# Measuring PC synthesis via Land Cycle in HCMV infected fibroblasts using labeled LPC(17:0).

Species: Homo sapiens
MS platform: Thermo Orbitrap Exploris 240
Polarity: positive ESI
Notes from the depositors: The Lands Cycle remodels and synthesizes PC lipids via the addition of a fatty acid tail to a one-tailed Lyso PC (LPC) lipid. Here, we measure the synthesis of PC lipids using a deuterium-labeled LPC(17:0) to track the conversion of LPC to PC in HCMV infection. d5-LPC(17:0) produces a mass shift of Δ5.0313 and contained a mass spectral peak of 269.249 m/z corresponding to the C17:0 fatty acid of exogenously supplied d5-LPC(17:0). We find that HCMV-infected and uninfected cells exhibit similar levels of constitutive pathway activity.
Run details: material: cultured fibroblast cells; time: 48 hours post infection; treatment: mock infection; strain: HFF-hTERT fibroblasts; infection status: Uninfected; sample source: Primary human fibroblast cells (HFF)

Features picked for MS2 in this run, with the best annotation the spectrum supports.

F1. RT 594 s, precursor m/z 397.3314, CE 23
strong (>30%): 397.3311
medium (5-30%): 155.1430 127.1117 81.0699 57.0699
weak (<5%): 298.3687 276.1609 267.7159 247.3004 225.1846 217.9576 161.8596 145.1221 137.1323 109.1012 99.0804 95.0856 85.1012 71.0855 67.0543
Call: The ion is C24H45O4+. Likely class: Fatty Acyls. May be an in-source fragment. Estimated probability 0.99.
Peak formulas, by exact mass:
57.0699: C4H9+
67.0543: C5H7+
71.0855: C5H11+
81.0699: C6H9+
85.1012: C6H13+
95.0856: C7H11+
99.0804: C6H11O+
109.1012: C8H13+
127.1117: C8H15O+
137.1323: C10H17+
145.1221: C8H17O2+
155.1430: C10H19O+
225.1846: C14H25O2+
397.3311: precursor

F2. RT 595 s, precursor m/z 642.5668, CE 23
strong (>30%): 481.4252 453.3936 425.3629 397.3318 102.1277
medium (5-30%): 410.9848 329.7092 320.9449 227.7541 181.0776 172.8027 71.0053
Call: The ion is C38H76NO6+. Likely class: Glycerolipids. Estimated probability 1.00.
Peak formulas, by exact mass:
397.3318: C24H45O4+
425.3629: C26H49O4+
453.3936: C28H53O4+
481.4252: C30H57O4+

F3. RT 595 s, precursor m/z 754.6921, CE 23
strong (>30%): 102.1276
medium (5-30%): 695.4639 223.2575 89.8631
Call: The ion is C46H92NO6+. Estimated probability 0.92.
